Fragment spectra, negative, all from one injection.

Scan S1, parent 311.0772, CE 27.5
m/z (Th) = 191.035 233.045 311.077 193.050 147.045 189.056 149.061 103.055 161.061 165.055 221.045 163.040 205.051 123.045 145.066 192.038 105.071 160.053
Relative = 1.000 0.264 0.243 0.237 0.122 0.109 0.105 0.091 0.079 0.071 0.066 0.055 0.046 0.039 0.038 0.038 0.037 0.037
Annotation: Likely formula C14H16O8 ([M-H]-, ion C14H15O8-). Estimated probability 1.00.
Structure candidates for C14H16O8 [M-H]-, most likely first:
  Cc1c(O)cc2c(c1O)C1OC(CO)C(O)C(O)C1OC2=O: 0.19
  something else: 0.81
Annotated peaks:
  m/z 103.055 C8H7-
  m/z 147.045 C9H7O2-
  m/z 149.061 C9H9O2-
  m/z 161.061 C10H9O2-
  m/z 163.040 C9H7O3-
  m/z 165.055 C9H9O3-
  m/z 189.056 C11H9O3-
  m/z 191.035 C10H7O4-
  m/z 193.050 C10H9O4-
  m/z 205.051 C11H9O4-
  m/z 221.045 C11H9O5- loss of C3H6O3
  m/z 233.045 C12H9O5- loss of C2H6O3
  m/z 311.077 precursor

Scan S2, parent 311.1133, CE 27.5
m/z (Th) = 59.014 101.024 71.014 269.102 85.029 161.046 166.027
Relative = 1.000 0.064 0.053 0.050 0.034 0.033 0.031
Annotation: The ion is C15H19O7-. Estimated probability 1.00.
Annotated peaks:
  m/z 59.014 C2H3O2-
  m/z 71.014 C3H3O2-
  m/z 101.024 C4H5O3-
  m/z 269.102 C13H17O6- loss of C2H2O

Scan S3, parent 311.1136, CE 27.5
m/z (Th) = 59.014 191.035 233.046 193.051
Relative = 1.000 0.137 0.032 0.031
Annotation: The ion is C15H19O7-. Estimated probability 1.00.
Annotated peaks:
  m/z 59.014 C2H3O2-
  m/z 191.035 C10H7O4-

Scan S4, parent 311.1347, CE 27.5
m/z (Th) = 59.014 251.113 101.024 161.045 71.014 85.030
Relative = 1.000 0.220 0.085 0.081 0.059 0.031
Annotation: The ion is C12H23O9-. Estimated probability 1.00.
Annotated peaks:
  m/z 59.014 C2H3O2-
  m/z 71.014 C3H3O2-
  m/z 101.024 C4H5O3-
  m/z 161.045 C6H9O5-
  m/z 251.113 C10H19O7- loss of C2H4O2

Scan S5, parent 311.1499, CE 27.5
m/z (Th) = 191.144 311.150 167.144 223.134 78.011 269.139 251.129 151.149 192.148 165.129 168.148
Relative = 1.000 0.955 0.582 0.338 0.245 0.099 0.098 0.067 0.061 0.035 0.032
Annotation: Likely formula C16H24O6 ([M-H]-, ion C16H23O6-). Estimated probability 0.99.
Annotated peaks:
  m/z 151.149 C11H19-
  m/z 167.144 C11H19O-
  m/z 191.144 C13H19O-
  m/z 223.134 C13H19O3- loss of C3H4O3
  m/z 251.129 C14H19O4- loss of C2H4O2
  m/z 269.139 C14H21O5- loss of C2H2O
  m/z 311.150 precursor

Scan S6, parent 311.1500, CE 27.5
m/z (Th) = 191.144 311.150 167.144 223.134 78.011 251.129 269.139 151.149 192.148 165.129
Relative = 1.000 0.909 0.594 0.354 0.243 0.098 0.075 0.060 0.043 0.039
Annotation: Likely formula C16H24O6 ([M-H]-, ion C16H23O6-). Estimated probability 0.99.
Annotated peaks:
  m/z 151.149 C11H19-
  m/z 167.144 C11H19O-
  m/z 191.144 C13H19O-
  m/z 223.134 C13H19O3- loss of C3H4O3
  m/z 251.129 C14H19O4- loss of C2H4O2
  m/z 269.139 C14H21O5- loss of C2H2O
  m/z 311.150 precursor

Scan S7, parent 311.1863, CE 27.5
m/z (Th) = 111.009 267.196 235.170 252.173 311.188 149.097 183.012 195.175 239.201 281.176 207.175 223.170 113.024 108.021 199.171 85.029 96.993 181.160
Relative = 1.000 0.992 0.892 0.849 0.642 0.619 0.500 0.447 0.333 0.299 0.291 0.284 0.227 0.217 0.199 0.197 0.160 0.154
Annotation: The ion is C17H27O5-. Estimated probability 1.00.
Annotated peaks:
  m/z 85.029 C4H5O2-
  m/z 96.993 C4HO3-
  m/z 108.021 C6H4O2-•
  m/z 111.009 C5H3O3-
  m/z 113.024 C5H5O3-
  m/z 149.097 C10H13O-
  m/z 181.160 C12H21O-
  m/z 195.175 C13H23O-
  m/z 199.171 C12H23O2-
  m/z 207.175 C14H23O-
  m/z 223.170 C14H23O2- loss of C3H4O3
  m/z 235.170 C15H23O2- loss of C2H4O3
  m/z 239.201 C15H27O2- loss of C2O3
  m/z 252.173 C15H24O3-•
  m/z 267.196 C16H27O3- loss of CO2
  m/z 281.176 C16H25O4- loss of CH2O
  m/z 311.188 precursor

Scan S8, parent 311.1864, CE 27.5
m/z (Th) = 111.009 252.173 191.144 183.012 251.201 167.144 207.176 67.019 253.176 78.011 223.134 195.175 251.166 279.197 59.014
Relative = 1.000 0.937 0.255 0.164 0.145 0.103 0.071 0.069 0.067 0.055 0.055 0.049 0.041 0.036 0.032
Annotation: The ion is C17H27O5-. Estimated probability 0.99.
Annotated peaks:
  m/z 67.019 C4H3O-
  m/z 111.009 C5H3O3-
  m/z 167.144 C11H19O-
  m/z 191.144 C13H19O-
  m/z 195.175 C13H23O-
  m/z 207.176 C14H23O-
  m/z 223.134 C13H19O3- loss of C4H8O2
  m/z 251.166 C15H23O3- loss of C2H4O2
  m/z 252.173 C15H24O3-•

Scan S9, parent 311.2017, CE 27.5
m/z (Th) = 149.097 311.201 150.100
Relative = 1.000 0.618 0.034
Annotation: Likely formula C21H28O2 ([M-H]-, ion C21H27O2-). Class: Benzene and substituted derivatives. Estimated probability 1.00.
Structure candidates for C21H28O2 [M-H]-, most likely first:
  4-tert-butyl-2-[(5-tert-butyl-2-hydroxyphenyl)methyl]phenol, CC(C)(C)c1ccc(O)c(Cc2cc(C(C)(C)C)ccc2O)c1: 0.13
  Cc1ccc(C(C)C)c(O)c1Cc1c(C)ccc(C(C)C)c1O: 0.09
  2-tert-butyl-6-[(3-tert-butyl-2-hydroxyphenyl)methyl]phenol, CC(C)(C)c1cccc(Cc2cccc(C(C)(C)C)c2O)c1O: 0.05
  4-butan-2-yl-2-[(5-butan-2-yl-2-hydroxyphenyl)methyl]phenol, CCC(C)c1ccc(O)c(Cc2cc(C(C)CC)ccc2O)c1: 0.04
  Cc1cc(Cc2cc(C)c(C(C)C)cc2O)c(O)cc1C(C)C: 0.03
  something else: 0.66
Annotated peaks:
  m/z 149.097 C10H13O-
  m/z 311.201 precursor

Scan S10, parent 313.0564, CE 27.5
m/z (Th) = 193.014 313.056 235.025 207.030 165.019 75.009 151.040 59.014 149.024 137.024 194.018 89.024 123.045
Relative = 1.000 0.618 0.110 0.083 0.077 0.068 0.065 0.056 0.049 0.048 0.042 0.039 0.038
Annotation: Likely formula C13H14O9 ([M-H]-, ion C13H13O9-). Estimated probability 0.99.
Structure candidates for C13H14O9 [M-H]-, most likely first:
  Norbergenin, O=C1OC2C(OC(CO)C(O)C2O)c2c1cc(O)c(O)c2O: 0.15
  something else: 0.85
Annotated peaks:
  m/z 59.014 C2H3O2-
  m/z 75.009 C2H3O3-
  m/z 137.024 C7H5O3-
  m/z 149.024 C8H5O3-
  m/z 151.040 C8H7O3-
  m/z 165.019 C8H5O4-
  m/z 193.014 C9H5O5-
  m/z 207.030 C10H7O5-
  m/z 235.025 C11H7O6- loss of C2H6O3
  m/z 313.056 precursor

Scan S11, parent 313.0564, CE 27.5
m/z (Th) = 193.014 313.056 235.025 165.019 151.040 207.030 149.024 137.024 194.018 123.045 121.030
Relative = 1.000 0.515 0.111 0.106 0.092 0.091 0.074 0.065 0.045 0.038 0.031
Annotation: Likely formula C13H14O9 ([M-H]-, ion C13H13O9-). Class: Benzene and substituted derivatives. Estimated probability 1.00.
Structure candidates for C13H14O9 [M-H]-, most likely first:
  Norbergenin, O=C1OC2C(OC(CO)C(O)C2O)c2c1cc(O)c(O)c2O: 0.15
  something else: 0.85
Annotated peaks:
  m/z 137.024 C7H5O3-
  m/z 149.024 C8H5O3-
  m/z 151.040 C8H7O3-
  m/z 165.019 C8H5O4-
  m/z 193.014 C9H5O5-
  m/z 207.030 C10H7O5-
  m/z 235.025 C11H7O6- loss of C2H6O3
  m/z 313.056 precursor

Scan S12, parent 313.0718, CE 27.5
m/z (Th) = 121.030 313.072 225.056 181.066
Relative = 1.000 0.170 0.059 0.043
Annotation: Likely formula C17H14O6 ([M-H]-, ion C17H13O6-). Estimated probability 0.98.
Annotated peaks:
  m/z 121.030 C7H5O2-
  m/z 181.066 C13H9O-
  m/z 225.056 C14H9O3- loss of C3H4O3
  m/z 313.072 precursor

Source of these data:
Organism listed for the study: Ardisia japonica
MS platform: Q Exactive
Study: Reference metabolome of Ardisia japonica, several tissues, redundant spectra removed
